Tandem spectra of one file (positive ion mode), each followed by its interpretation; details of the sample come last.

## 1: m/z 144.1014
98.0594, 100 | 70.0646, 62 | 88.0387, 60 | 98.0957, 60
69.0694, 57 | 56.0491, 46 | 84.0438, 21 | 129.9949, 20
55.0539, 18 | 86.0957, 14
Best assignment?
The ion is C7H14NO2+. Estimated probability 0.99. RT = 671 s.
Fragment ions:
55.0539 C4H7+ (loss of C3H7NO2)
56.0491 C3H6N+ (loss of C4H8O2)
69.0694 C5H9+ (loss of C2H5NO2)
70.0646 C4H8N+ (loss of C3H6O2)
84.0438 C4H6NO+ (loss of C3H8O)
86.0957 C5H12N+ (loss of C2H2O2)
88.0387 C3H6NO2+ (loss of C4H8)
98.0594 C5H8NO+ (loss of C2H6O)
98.0957 C6H12N+ (loss of CH2O2)

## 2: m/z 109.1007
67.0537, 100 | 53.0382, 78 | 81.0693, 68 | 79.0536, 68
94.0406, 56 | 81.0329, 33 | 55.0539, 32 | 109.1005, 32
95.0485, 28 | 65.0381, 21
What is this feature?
The ion is C8H13+. Estimated probability 0.99. RT = 683 s.
Fragment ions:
53.0382 C4H5+ (loss of C4H8)
55.0539 C4H7+ (loss of C4H6)
65.0381 C5H5+ (loss of C3H8)
67.0537 C5H7+ (loss of C3H6)
79.0536 C6H7+ (loss of C2H6)
81.0693 C6H9+ (loss of C2H4)
109.1005 precursor

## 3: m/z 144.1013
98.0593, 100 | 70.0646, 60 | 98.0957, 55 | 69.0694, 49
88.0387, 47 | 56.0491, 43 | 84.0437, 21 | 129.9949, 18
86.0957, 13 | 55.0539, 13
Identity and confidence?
The ion is C7H14NO2+. Estimated probability 0.99. RT = 682 s.
Fragment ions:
55.0539 C4H7+ (loss of C3H7NO2)
56.0491 C3H6N+ (loss of C4H8O2)
69.0694 C5H9+ (loss of C2H5NO2)
70.0646 C4H8N+ (loss of C3H6O2)
84.0437 C4H6NO+ (loss of C3H8O)
86.0957 C5H12N+ (loss of C2H2O2)
88.0387 C3H6NO2+ (loss of C4H8)
98.0593 C5H8NO+ (loss of C2H6O)
98.0957 C6H12N+ (loss of CH2O2)

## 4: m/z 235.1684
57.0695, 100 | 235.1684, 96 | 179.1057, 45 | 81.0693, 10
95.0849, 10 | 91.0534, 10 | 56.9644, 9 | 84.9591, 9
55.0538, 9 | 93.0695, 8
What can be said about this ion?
The ion is C15H23O2+. Estimated probability 1.00. RT = 680 s.
Fragment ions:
55.0538 C4H7+ (loss of C11H16O2)
57.0695 C4H9+ (loss of C11H14O2)
81.0693 C6H9+ (loss of C9H14O2)
91.0534 C7H7+ (loss of C8H16O2)
93.0695 C7H9+ (loss of C8H14O2)
95.0849 C7H11+ (loss of C8H12O2)
179.1057 C11H15O2+ (loss of C4H8)
235.1684 precursor

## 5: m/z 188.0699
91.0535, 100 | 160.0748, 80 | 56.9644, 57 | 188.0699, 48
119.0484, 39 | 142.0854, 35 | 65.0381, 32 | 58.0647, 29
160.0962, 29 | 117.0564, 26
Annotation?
The ion is C11H10NO2+. Estimated probability 0.99. RT = 671 s.
Fragment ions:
65.0381 C5H5+ (loss of C6H5NO2)
91.0535 C7H7+ (loss of C4H3NO2)
117.0564 C8H7N+•
119.0484 C8H7O+ (loss of C3H3NO)
160.0748 C10H10NO+ (loss of CO)
188.0699 precursor

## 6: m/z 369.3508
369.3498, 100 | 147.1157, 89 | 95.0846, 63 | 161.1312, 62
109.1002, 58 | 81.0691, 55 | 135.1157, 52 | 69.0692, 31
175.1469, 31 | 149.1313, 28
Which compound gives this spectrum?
The ion is C27H45+. Estimated probability 1.00. RT = 668 s.
Fragment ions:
69.0692 C5H9+
81.0691 C6H9+
95.0846 C7H11+
109.1002 C8H13+
135.1157 C10H15+
147.1157 C11H15+
149.1313 C11H17+
161.1312 C12H17+
175.1469 C13H19+ (loss of C14H26)
369.3498 precursor

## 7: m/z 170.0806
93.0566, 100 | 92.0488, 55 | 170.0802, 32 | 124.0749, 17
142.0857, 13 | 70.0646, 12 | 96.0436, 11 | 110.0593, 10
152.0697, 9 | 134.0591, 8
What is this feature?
The ion is C8H12NO3+. Estimated probability 0.99. RT = 670 s.
Fragment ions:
70.0646 C4H8N+ (loss of C4H4O3)
92.0488 C6H6N+ (loss of C2H6O3)
93.0566 C6H7N+•
96.0436 C5H6NO+ (loss of C3H6O2)
110.0593 C6H8NO+ (loss of C2H4O2)
124.0749 C7H10NO+ (loss of CH2O2)
134.0591 C8H8NO+ (loss of 2 H2O)
142.0857 C7H12NO2+ (loss of CO)
152.0697 C8H10NO2+ (loss of H2O)
170.0802 precursor

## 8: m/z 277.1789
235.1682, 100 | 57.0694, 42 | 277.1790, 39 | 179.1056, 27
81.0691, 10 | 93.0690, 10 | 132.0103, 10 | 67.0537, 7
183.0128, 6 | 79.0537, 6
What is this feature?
The ion is C17H25O3+. Estimated probability 1.00. RT = 678 s.
Fragment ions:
57.0694 C4H9+
67.0537 C5H7+
79.0537 C6H7+ (loss of C11H18O3)
81.0691 C6H9+ (loss of C11H16O3)
93.0690 C7H9+ (loss of C10H16O3)
179.1056 C11H15O2+ (loss of C6H10O)
235.1682 C15H23O2+ (loss of C2H2O)
277.1790 precursor

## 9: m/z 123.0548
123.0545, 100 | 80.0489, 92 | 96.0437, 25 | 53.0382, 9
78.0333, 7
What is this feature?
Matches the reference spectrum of Nicotinamide. Formula C6H6N2O, ion [M+H]+, structure NC(=O)c1cccnc1. RT = 671 s.
Fragment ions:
53.0382 C4H5+ (loss of C2H2N2O)
78.0333 C5H4N+ (loss of CH3NO)
80.0489 C5H6N+ (loss of HNCO)
96.0437 C5H6NO+ (loss of HCN)
123.0545 precursor

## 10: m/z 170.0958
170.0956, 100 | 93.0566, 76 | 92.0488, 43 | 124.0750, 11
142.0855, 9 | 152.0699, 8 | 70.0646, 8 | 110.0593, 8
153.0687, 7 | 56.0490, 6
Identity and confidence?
The ion is C12H12N+. Class: Benzene and substituted derivatives. Estimated probability 1.00. RT = 668 s.
Fragment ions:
56.0490 C3H6N+ (loss of C9H6)
70.0646 C4H8N+ (loss of C8H4)
92.0488 C6H6N+ (loss of C6H6)
93.0566 C6H7N+•
153.0687 C12H9+ (loss of NH3)
170.0956 precursor

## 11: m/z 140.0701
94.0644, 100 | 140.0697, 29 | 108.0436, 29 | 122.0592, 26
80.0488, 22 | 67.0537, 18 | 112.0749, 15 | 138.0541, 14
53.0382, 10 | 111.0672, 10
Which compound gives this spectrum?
The ion is C7H10NO2+. Estimated probability 1.00. RT = 669 s.
Ranked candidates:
deferiprone, Cc1c(O)c(=O)ccn1C as [M+H]+ 0.07
5-(hydroxymethyl)-1-methylpyrrole-2-carbaldehyde, Cn1c(C=O)ccc1CO as [M+H]+ 0.06
1,4-dimethylpyridin-1-ium-2,3-diol, Cc1cc[n+](C)c(O)c1O as [M+H]+ 0.03
something else 0.84
Fragment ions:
53.0382 C4H5+ (loss of C3H5NO2)
67.0537 C5H7+ (loss of C2H3NO2)
80.0488 C5H6N+ (loss of C2H4O2)
94.0644 C6H8N+ (loss of CH2O2)
108.0436 C6H6NO+ (loss of CH4O)
112.0749 C6H10NO+ (loss of CO)
122.0592 C7H8NO+ (loss of H2O)
140.0697 precursor

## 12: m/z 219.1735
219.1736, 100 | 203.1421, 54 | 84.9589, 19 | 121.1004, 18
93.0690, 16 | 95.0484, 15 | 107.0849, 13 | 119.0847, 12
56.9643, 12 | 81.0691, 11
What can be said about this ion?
The ion is C15H23O+. Estimated probability 1.00. RT = 672 s.
Ranked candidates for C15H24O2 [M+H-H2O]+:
3,5-Di-tert-butyl-4-hydroxybenzyl alcohol, CC(C)(C)c1cc(CO)cc(C(C)(C)C)c1O 0.28
something else 0.72
Fragment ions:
81.0691 C6H9+ (loss of C9H14O)
93.0690 C7H9+ (loss of C8H14O)
95.0484 C6H7O+ (loss of C9H16)
107.0849 C8H11+ (loss of C7H12O)
119.0847 C9H11+ (loss of C6H12O)
121.1004 C9H13+ (loss of C6H10O)
203.1421 C14H19O+ (loss of CH4)
219.1736 precursor

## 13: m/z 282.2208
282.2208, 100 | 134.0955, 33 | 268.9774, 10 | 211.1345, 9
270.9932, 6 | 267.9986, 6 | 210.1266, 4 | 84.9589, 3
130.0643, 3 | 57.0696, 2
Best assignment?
The ion is C20H28N+. Estimated probability 0.98. RT = 668 s.
Ranked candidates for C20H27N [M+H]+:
N-phenyl-4-(2,4,4-trimethylpentan-2-yl)aniline, CC(C)(C)CC(C)(C)c1ccc(Nc2ccccc2)cc1 0.14
DBDPA, CC(C)(C)c1ccc(Nc2ccc(C(C)(C)C)cc2)cc1 0.04
something else 0.82
Fragment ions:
57.0696 C4H9+
130.0643 C9H8N+ (loss of C11H20)
134.0955 C9H12N+ (loss of C11H16)
210.1266 C15H16N+ (loss of C5H12)
211.1345 C15H17N+•
282.2208 precursor

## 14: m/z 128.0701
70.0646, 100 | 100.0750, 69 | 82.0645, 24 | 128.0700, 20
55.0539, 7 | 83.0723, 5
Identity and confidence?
The ion is C6H10NO2+. Estimated probability 0.99. RT = 675 s.
Fragment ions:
55.0539 C4H7+ (loss of C2H3NO2)
70.0646 C4H8N+ (loss of C2H2O2)
82.0645 C5H8N+ (loss of CH2O2)
100.0750 C5H10NO+ (loss of CO)
128.0700 precursor

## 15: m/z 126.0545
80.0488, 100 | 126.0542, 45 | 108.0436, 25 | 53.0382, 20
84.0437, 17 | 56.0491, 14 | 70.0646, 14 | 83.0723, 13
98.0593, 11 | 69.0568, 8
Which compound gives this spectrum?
Ion C6H8NO2+, likely [M+H]+ of C6H7NO2; structure open. Estimated probability 0.77. RT = 676 s.
Ranked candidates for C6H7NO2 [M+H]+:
4-Aminocatechol, Nc1ccc(O)c(O)c1 0.12
4-iminocyclohexa-1,5-diene-1,3-diol, N=C1C=CC(O)=CC1O 0.04
3-aminobenzene-1,2-diol, Nc1cccc(O)c1O 0.03
something else 0.81
Fragment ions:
53.0382 C4H5+ (loss of C2H3NO2)
56.0491 C3H6N+ (loss of C3H2O2)
70.0646 C4H8N+ (loss of C2O2)
80.0488 C5H6N+ (loss of CH2O2)
84.0437 C4H6NO+ (loss of C2H2O)
98.0593 C5H8NO+ (loss of CO)
108.0436 C6H6NO+ (loss of H2O)
126.0542 precursor

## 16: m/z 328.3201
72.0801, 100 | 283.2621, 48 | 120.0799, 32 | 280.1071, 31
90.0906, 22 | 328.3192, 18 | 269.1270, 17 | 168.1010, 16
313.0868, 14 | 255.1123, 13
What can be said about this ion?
Ion C20H42NO2+, likely [M+H]+ of C20H41NO2; structure open. Estimated probability 0.95. RT = 682 s.
Ranked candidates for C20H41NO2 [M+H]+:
1-(dimethylamino)ethyl hexadecanoate, CCCCCCCCCCCCCCCC(=O)OC(C)N(C)C 0.11
2-(dimethylamino)ethyl hexadecanoate, CCCCCCCCCCCCCCCC(=O)OCCN(C)C 0.04
N-ethyl-N-(2-hydroxyethyl)hexadecanamide, CCCCCCCCCCCCCCCC(=O)N(CC)CCO 0.04
something else 0.81
Fragment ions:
72.0801 C4H10N+
90.0906 C4H12NO+
283.2621 C18H35O2+ (loss of C2H7N)
328.3192 precursor

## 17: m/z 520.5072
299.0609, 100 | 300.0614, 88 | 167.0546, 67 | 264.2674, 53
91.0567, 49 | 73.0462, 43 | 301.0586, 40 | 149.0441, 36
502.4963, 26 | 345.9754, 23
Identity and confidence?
Head-group and chain ions give ceramide: Cer 18:1;O2/16:0, C34H67NO3, [M+H-H2O]+. RT = 678 s.
Fragment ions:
264.2674 C18H34N+
502.4963 C34H64NO+ (loss of H2O)

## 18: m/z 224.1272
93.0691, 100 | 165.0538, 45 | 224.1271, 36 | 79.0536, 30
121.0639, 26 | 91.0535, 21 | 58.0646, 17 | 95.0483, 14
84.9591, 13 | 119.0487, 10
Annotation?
The ion is C12H18NO3+. Estimated probability 1.00. RT = 664 s.
Ranked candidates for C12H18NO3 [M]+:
tyrosine betaine, C[N+](C)(C)C(Cc1ccc(O)cc1)C(=O)O 0.10
C[N+](C)(C)CC(OC(=O)O)c1ccccc1 (in silico) 0.05
something else 0.85
Fragment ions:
58.0646 C3H8N+ (loss of C9H10O3)
79.0536 C6H7+ (loss of C6H11NO3)
91.0535 C7H7+ (loss of C5H11NO3)
93.0691 C7H9+ (loss of C5H9NO3)
95.0483 C6H7O+ (loss of C6H11NO2)
119.0487 C8H7O+ (loss of C4H11NO2)
121.0639 C8H9O+ (loss of C4H9NO2)
165.0538 C9H9O3+ (loss of C3H9N)
224.1271 precursor

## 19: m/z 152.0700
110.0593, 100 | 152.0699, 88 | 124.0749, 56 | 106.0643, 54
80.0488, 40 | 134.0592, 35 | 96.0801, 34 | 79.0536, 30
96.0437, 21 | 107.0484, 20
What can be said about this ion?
The ion is C8H10NO2+. Estimated probability 1.00. RT = 676 s.
Fragment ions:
79.0536 C6H7+ (loss of C2H3NO2)
80.0488 C5H6N+ (loss of C3H4O2)
96.0437 C5H6NO+ (loss of C3H4O)
96.0801 C6H10N+ (loss of C2O2)
106.0643 C7H8N+ (loss of CH2O2)
107.0484 C7H7O+ (loss of CH3NO)
110.0593 C6H8NO+ (loss of C2H2O)
124.0749 C7H10NO+ (loss of CO)
134.0592 C8H8NO+ (loss of H2O)
152.0699 precursor

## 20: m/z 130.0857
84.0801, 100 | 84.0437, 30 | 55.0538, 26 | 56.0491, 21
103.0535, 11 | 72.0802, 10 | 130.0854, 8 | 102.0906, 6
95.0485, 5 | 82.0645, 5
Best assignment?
The ion is C6H12NO2+. Estimated probability 1.00. RT = 675 s.
Fragment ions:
55.0538 C4H7+ (loss of C2H5NO2)
56.0491 C3H6N+ (loss of C3H6O2)
72.0802 C4H10N+ (loss of C2H2O2)
82.0645 C5H8N+ (loss of CH4O2)
84.0437 C4H6NO+ (loss of C2H6O)
84.0801 C5H10N+ (loss of CH2O2)
95.0485 C6H7O+ (loss of H2O + NH3)
102.0906 C5H12NO+ (loss of CO)
130.0854 precursor

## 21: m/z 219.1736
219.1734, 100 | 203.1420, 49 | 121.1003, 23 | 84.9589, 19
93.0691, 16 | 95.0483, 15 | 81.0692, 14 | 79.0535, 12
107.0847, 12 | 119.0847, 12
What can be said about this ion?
The ion is C15H23O+. Estimated probability 1.00. RT = 684 s.
Ranked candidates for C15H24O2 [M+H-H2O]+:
3,5-Di-tert-butyl-4-hydroxybenzyl alcohol, CC(C)(C)c1cc(CO)cc(C(C)(C)C)c1O 0.28
something else 0.72
Fragment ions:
79.0535 C6H7+ (loss of C9H16O)
81.0692 C6H9+ (loss of C9H14O)
93.0691 C7H9+ (loss of C8H14O)
95.0483 C6H7O+ (loss of C9H16)
107.0847 C8H11+ (loss of C7H12O)
119.0847 C9H11+ (loss of C6H12O)
121.1003 C9H13+ (loss of C6H10O)
203.1420 C14H19O+ (loss of CH4)
219.1734 precursor

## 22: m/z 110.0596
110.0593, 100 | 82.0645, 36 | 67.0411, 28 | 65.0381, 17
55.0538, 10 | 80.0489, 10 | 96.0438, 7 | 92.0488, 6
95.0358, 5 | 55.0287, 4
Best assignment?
The ion is C6H8NO+. Estimated probability 1.00. May be an in-source fragment of scan 19. RT = 676 s.
Fragment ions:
55.0538 C4H7+ (loss of C2HNO)
65.0381 C5H5+ (loss of CH3NO)
80.0489 C5H6N+ (loss of CH2O)
82.0645 C5H8N+ (loss of CO)
92.0488 C6H6N+ (loss of H2O)
95.0358 C5H5NO+•
96.0438 C5H6NO+ (loss of CH2)
110.0593 precursor

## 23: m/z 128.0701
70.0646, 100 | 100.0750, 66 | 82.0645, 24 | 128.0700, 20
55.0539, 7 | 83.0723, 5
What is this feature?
The ion is C6H10NO2+. Estimated probability 0.99. RT = 665 s.
Fragment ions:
55.0539 C4H7+ (loss of C2H3NO2)
70.0646 C4H8N+ (loss of C2H2O2)
82.0645 C5H8N+ (loss of CH2O2)
100.0750 C5H10NO+ (loss of CO)
128.0700 precursor

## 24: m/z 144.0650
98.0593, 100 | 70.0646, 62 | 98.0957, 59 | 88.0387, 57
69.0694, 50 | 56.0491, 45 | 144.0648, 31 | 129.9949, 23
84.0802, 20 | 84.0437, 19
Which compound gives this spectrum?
The ion is C6H10NO3+. Estimated probability 0.95. RT = 680 s.
Fragment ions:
56.0491 C3H6N+ (loss of C3H4O3)
69.0694 C5H9+ (loss of CHNO3)
70.0646 C4H8N+ (loss of C2H2O3)
84.0437 C4H6NO+ (loss of C2H4O2)
88.0387 C3H6NO2+ (loss of C3H4O)
98.0593 C5H8NO+ (loss of CH2O2)
144.0648 precursor

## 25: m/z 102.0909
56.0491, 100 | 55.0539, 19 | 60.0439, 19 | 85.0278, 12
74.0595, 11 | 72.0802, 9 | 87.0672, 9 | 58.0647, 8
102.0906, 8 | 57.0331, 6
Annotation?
The ion is C5H12NO+. Possibly formed in the source. Estimated probability 1.00. RT = 672 s.
Fragment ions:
55.0539 C4H7+ (loss of CH5NO)
56.0491 C3H6N+ (loss of C2H6O)
57.0331 C3H5O+ (loss of C2H7N)
58.0647 C3H8N+ (loss of C2H4O)
60.0439 C2H6NO+ (loss of C3H6)
72.0802 C4H10N+ (loss of CH2O)
74.0595 C3H8NO+ (loss of C2H4)
102.0906 precursor

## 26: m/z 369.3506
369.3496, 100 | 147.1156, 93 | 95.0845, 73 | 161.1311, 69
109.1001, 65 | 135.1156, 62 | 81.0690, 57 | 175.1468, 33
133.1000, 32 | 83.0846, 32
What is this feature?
The ion is C27H45+. Estimated probability 1.00. RT = 680 s.
Fragment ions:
81.0690 C6H9+
83.0846 C6H11+
95.0845 C7H11+
109.1001 C8H13+
133.1000 C10H13+
135.1156 C10H15+
147.1156 C11H15+
161.1311 C12H17+
175.1468 C13H19+ (loss of C14H26)
369.3496 precursor

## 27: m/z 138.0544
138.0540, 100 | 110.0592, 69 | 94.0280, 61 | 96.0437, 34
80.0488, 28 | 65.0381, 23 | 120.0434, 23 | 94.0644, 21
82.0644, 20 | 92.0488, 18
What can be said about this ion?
The ion is C7H8NO2+. Estimated probability 0.99. RT = 671 s.
Fragment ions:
65.0381 C5H5+ (loss of C2H3NO2)
80.0488 C5H6N+ (loss of C2H2O2)
82.0644 C5H8N+ (loss of C2O2)
92.0488 C6H6N+ (loss of CH2O2)
94.0280 C5H4NO+ (loss of C2H4O)
94.0644 C6H8N+ (loss of CO2)
96.0437 C5H6NO+ (loss of C2H2O)
110.0592 C6H8NO+ (loss of CO)
120.0434 C7H6NO+ (loss of H2O)
138.0540 precursor

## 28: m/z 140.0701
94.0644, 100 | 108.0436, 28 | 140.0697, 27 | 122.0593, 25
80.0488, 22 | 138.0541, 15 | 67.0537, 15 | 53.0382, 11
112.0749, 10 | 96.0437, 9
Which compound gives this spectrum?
The ion is C7H10NO2+. Estimated probability 1.00. RT = 681 s.
Ranked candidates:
deferiprone, Cc1c(O)c(=O)ccn1C as [M+H]+ 0.07
5-(hydroxymethyl)-1-methylpyrrole-2-carbaldehyde, Cn1c(C=O)ccc1CO as [M+H]+ 0.06
1,4-dimethylpyridin-1-ium-2,3-diol, Cc1cc[n+](C)c(O)c1O as [M+H]+ 0.03
something else 0.84
Fragment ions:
53.0382 C4H5+ (loss of C3H5NO2)
67.0537 C5H7+ (loss of C2H3NO2)
80.0488 C5H6N+ (loss of C2H4O2)
94.0644 C6H8N+ (loss of CH2O2)
96.0437 C5H6NO+ (loss of C2H4O)
108.0436 C6H6NO+ (loss of CH4O)
112.0749 C6H10NO+ (loss of CO)
122.0593 C7H8NO+ (loss of H2O)
140.0697 precursor

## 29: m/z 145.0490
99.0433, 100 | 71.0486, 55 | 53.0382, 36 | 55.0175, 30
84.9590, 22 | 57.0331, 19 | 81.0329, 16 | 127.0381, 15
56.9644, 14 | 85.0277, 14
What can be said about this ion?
The ion is C6H9O4+. Estimated probability 1.00. RT = 669 s.
Fragment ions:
53.0382 C4H5+ (loss of C2H4O4)
55.0175 C3H3O+ (loss of C3H6O3)
57.0331 C3H5O+ (loss of C3H4O3)
71.0486 C4H7O+ (loss of C2H2O3)
81.0329 C5H5O+ (loss of CH2O2 + H2O)
85.0277 C4H5O2+ (loss of C2H4O2)
99.0433 C5H7O2+ (loss of CH2O2)
127.0381 C6H7O3+ (loss of H2O)

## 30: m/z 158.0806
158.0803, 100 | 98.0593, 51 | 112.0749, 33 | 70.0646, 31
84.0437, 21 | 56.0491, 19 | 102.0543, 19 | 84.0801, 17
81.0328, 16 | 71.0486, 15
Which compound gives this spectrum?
The ion is C7H12NO3+. Estimated probability 0.98. RT = 675 s.
Fragment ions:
56.0491 C3H6N+ (loss of C4H6O3)
70.0646 C4H8N+ (loss of C3H4O3)
71.0486 C4H7O+ (loss of C3H5NO2)
81.0328 C5H5O+ (loss of C2H7NO2)
84.0437 C4H6NO+ (loss of C3H6O2)
84.0801 C5H10N+ (loss of C2H2O3)
98.0593 C5H8NO+ (loss of C2H4O2)
102.0543 C4H8NO2+ (loss of C3H4O)
112.0749 C6H10NO+ (loss of CH2O2)
158.0803 precursor

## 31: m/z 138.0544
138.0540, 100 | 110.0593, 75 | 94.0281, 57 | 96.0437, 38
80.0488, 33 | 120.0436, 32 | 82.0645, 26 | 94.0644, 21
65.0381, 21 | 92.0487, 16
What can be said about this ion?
The ion is C7H8NO2+. Estimated probability 0.99. RT = 683 s.
Fragment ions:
65.0381 C5H5+ (loss of C2H3NO2)
80.0488 C5H6N+ (loss of C2H2O2)
82.0645 C5H8N+ (loss of C2O2)
92.0487 C6H6N+ (loss of CH2O2)
94.0281 C5H4NO+ (loss of C2H4O)
94.0644 C6H8N+ (loss of CO2)
96.0437 C5H6NO+ (loss of C2H2O)
110.0593 C6H8NO+ (loss of CO)
120.0436 C7H6NO+ (loss of H2O)
138.0540 precursor

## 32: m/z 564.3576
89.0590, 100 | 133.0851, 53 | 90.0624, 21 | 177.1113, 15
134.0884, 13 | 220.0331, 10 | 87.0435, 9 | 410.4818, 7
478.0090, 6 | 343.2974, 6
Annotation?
[M+NH4]+ of C24H50O13: dodecaethylene glycol, OCCOCCOCCOCCOCCOCCOCCOCCOCCOCCOCCOCCO. Class: Organooxygen compounds. Estimated probability 0.92. RT = 667 s.
Ranked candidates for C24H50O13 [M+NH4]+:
dodecaethylene glycol, OCCOCCOCCOCCOCCOCCOCCOCCOCCOCCOCCOCCO 0.92
something else 0.08
Fragment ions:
87.0435 C4H7O2+
89.0590 C4H9O2+
133.0851 C6H13O3+
177.1113 C8H17O4+

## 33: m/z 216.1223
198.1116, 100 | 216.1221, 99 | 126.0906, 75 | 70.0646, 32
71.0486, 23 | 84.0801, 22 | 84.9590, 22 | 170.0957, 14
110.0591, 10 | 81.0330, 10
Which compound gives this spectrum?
Ion C10H18NO4+, likely [M+H]+ of C10H17NO4; structure open. Estimated probability 0.74. RT = 672 s.
Fragment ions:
70.0646 C4H8N+ (loss of C6H10O4)
71.0486 C4H7O+ (loss of C6H11NO3)
81.0330 C5H5O+ (loss of C5H13NO3)
84.0801 C5H10N+ (loss of C5H8O4)
110.0591 C6H8NO+ (loss of C4H10O3)
126.0906 C7H12NO+ (loss of C3H6O3)
198.1116 C10H16NO3+ (loss of H2O)
216.1221 precursor

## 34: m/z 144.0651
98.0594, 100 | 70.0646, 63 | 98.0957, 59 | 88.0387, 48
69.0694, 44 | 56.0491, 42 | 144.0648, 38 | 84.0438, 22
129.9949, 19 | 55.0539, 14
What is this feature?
The ion is C6H10NO3+. Estimated probability 0.95. RT = 669 s.
Fragment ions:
55.0539 C4H7+ (loss of C2H3NO3)
56.0491 C3H6N+ (loss of C3H4O3)
69.0694 C5H9+ (loss of CHNO3)
70.0646 C4H8N+ (loss of C2H2O3)
84.0438 C4H6NO+ (loss of C2H4O2)
88.0387 C3H6NO2+ (loss of C3H4O)
98.0594 C5H8NO+ (loss of CH2O2)
144.0648 precursor

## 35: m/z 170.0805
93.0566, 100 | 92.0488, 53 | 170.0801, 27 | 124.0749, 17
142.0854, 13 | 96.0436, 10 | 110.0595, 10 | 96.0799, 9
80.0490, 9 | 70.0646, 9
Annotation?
Ion C8H12NO3+, likely [M+H]+ of C8H11NO3; structure open. Estimated probability 0.71. RT = 681 s.
Ranked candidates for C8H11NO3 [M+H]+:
pyridoxine, Cc1ncc(CO)c(CO)c1O 0.12
2-hydroxy-1-[1-(2-hydroxyethyl)pyrrol-2-yl]ethanone, O=C(CO)c1cccn1CCO 0.06
7-(hydroxymethyl)-2,3-dihydro-1H-pyrrolizine-1,2-diol, OCc1ccn2c1C(O)C(O)C2 0.04
something else 0.78
Fragment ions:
70.0646 C4H8N+ (loss of C4H4O3)
80.0490 C5H6N+ (loss of C3H6O3)
92.0488 C6H6N+ (loss of C2H6O3)
93.0566 C6H7N+•
96.0436 C5H6NO+ (loss of C3H6O2)
96.0799 C6H10N+ (loss of C2H2O3)
110.0595 C6H8NO+ (loss of C2H4O2)
124.0749 C7H10NO+ (loss of CH2O2)
142.0854 C7H12NO2+ (loss of CO)
170.0801 precursor

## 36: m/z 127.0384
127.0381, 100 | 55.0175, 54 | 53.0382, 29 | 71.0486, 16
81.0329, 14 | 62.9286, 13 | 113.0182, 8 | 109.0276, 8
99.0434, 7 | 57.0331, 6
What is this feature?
The ion is C6H7O3+. Estimated probability 0.99. RT = 674 s.
Fragment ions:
53.0382 C4H5+ (loss of C2H2O3)
55.0175 C3H3O+ (loss of C3H4O2)
57.0331 C3H5O+ (loss of C3H2O2)
71.0486 C4H7O+ (loss of C2O2)
81.0329 C5H5O+ (loss of CH2O2)
99.0434 C5H7O2+ (loss of CO)
109.0276 C6H5O2+ (loss of H2O)
127.0381 precursor

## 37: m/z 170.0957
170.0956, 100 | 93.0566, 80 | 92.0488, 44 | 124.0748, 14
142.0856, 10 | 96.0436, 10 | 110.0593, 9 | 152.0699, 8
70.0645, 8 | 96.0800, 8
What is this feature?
The ion is C12H12N+. Estimated probability 1.00. RT = 679 s.
Fragment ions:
70.0645 C4H8N+ (loss of C8H4)
92.0488 C6H6N+ (loss of C6H6)
93.0566 C6H7N+•
170.0956 precursor

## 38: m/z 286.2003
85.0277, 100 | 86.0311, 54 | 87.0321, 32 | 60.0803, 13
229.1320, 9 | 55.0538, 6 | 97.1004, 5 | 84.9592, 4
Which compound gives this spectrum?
The ion is C15H28NO4+. Class: Fatty Acyls. Estimated probability 1.00. RT = 682 s.
Fragment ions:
55.0538 C4H7+
60.0803 C3H10N+
85.0277 C4H5O2+
97.1004 C7H13+ (loss of C8H15NO4)

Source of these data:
Source: Homo sapiens
Instrument: Orbitrap Fusion Lumos
Study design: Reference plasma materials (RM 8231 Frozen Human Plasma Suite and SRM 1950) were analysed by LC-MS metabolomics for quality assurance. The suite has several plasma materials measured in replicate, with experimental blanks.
Method: C18 HSS T3, positive mode
Group: suite 1 material C
Material: plasma (NIST RM 8231 suite)
Extract: cold ethanol protein precipitation
Project: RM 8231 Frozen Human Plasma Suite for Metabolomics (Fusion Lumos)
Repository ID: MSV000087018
